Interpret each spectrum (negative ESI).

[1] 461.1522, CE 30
# above 50% of base peak
101.0242 [C4H5O3-] / 113.0253 [C5H5O3-] / 119.0345 [C4H7O4-] / 179.0552 [C6H11O6-] / 415.1483
# 20-50%
125.0243 [C6H5O3-] / 143.0364 / 161.0455 [C6H9O5-] / 253.0941
# 5-20%
235.0836
-> The ion is C16H29O15-. Estimated probability 1.00. Retention time: 33 s.

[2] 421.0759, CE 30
# above 50% of base peak
191.0559 [C7H11O6-]
# below 5%
127.0396 / 173.0449 / 207.0507
-> The ion is C17H18NaO11-. This ion alone may not settle the call. Estimated probability 0.95. Retention time: 36 s.

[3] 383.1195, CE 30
# above 50% of base peak
191.0559 [C7H11O6-]
# below 5%
127.0401 / 171.0298 / 173.0448 / 191.1540
-> The ion is C14H23O12-. Estimated probability 0.99. Retention time: 36 s.

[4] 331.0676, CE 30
# above 50% of base peak
125.0237 [C6H5O3-] / 149.9959 / 168.0058 [C7H4O5-•]
# 20-50%
107.0145 / 151.0038
-> Likely formula C13H16O10 ([M-H]-, ion C13H15O10-). Estimated probability 0.94. Retention time: 53 s.

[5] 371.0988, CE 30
# above 50% of base peak
191.0560 [C7H11O6-]
# 5-20%
109.0312 / 135.0449 [C8H7O2-] / 173.0471
-> Likely formula C16H20O10 ([M-H]-, ion C16H19O10-). Likely class: Organooxygen compounds. Estimated probability 0.94. Retention time: 59 s.
Candidates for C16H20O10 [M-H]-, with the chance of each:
O=C(CC(O)c1ccc(O)c(O)c1)OC1CC(O)(C(=O)O)CC(O)C1O (0.25)
O=C(O)C(Cc1ccc(O)c(O)c1)OC1CC(O)(C(=O)O)CC(O)C1O (0.03)
none of these (0.72)

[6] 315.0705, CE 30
# above 50% of base peak
109.0291 [C6H5O2-]
# 20-50%
108.0218 [C6H4O2-•] / 153.0184 [C7H5O4-]
# 5-20%
109.0169
-> Likely formula C13H16O9 ([M-H]-, ion C13H15O9-). Estimated probability 0.99. Retention time: 61 s.
Candidates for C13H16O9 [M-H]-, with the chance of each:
Protocatechuic acid 4-O-beta-glucoside, O=C(O)c1ccc(OC2OC(CO)C(O)C(O)C2O)c(O)c1 (0.07)
2,3-dihydroxybenzoic acid 3-O-glucoside, O=C(O)c1cccc(OC2OC(CO)C(O)C(O)C2O)c1O (0.05)
1-(3,4-dihydroxybenzoyl)-glucopyranose, O=C(OC1OC(CO)C(O)C(O)C1O)c1ccc(O)c(O)c1 (0.04)
Protocatechuic acid 3-glucoside, O=C(O)c1ccc(O)c(OC2OC(CO)C(O)C(O)C2O)c1 (0.04)
none of these (0.80)

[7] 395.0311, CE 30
# above 50% of base peak
153.0186 [C7H5O4-]
# 20-50%
109.0280 / 241.0015 [C6H9O8S-]
# 5-20%
175.8195
-> The ion is C13H15O12S-. Estimated probability 0.99. Retention time: 64 s.

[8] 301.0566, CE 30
# above 50% of base peak
125.0243 [C6H5O3-] / 149.9957 / 168.0063 [C7H4O5-•]
# 20-50%
124.0166 [C6H4O3-•]
# 5-20%
107.0140 / 123.0076 / 151.0026 / 169.0130 [C7H5O5-] / 283.0432
# below 5%
301.0576 [C12H13O9- precursor]
-> Likely formula C12H14O9 ([M-H]-, ion C12H13O9-). Estimated probability 0.99. Retention time: 68 s.

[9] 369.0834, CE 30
# above 50% of base peak
135.0444 [C8H7O2-] / 207.0509 [C7H11O7-]
# 20-50%
179.0345 [C9H7O4-]
# 5-20%
101.0228 / 108.0217 / 109.0291 [C6H5O2-] / 127.0386 / 129.0180 / 189.0384
# below 5%
207.7631
-> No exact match. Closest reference: Chlorogenic Acid, O=C(C=Cc1ccc(O)c(O)c1)OC1CC(O)(C(=O)O)CC(O)C1O ([M-H]- 353.0878), shifted by +15.9949 (+O). Likely C16H18O10, observed as [M-H]-. Most simply an extra oxygen (hydroxylated or oxidized form), position undetermined. The formula is firmer than the structure. Retention time: 79 s.

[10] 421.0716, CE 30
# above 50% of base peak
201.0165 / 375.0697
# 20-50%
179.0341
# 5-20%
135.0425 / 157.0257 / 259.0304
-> No annotation. Retention time: 81 s.

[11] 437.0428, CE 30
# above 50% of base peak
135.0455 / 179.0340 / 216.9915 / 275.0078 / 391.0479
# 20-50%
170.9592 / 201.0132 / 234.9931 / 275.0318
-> No confident match or formula. Retention time: 86 s.

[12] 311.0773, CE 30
# above 50% of base peak
137.0239 [C7H5O3-] / 173.0451 [C7H9O5-]
# 5-20%
111.0449 [C6H7O2-]
# below 5%
109.0304 / 155.0335
-> The ion is C14H15O8-. Estimated probability 1.00. Retention time: 114 s.

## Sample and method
Species: Ipomoea batatas
Acquired on: Shimadzu LCMS-9030
Sample metadata: material: leaves; strain: Atacama; method: reversed-phase C18, negative mode, Shimadzu LCMS-9030 qTOF; extract: 80% methanol; sample source: leaves Biological Replication; number: 2
Project: Metabolomic profiles of sweet potato (Ipomoea batatas) cultivars: Insights into biochemical differences
Accession: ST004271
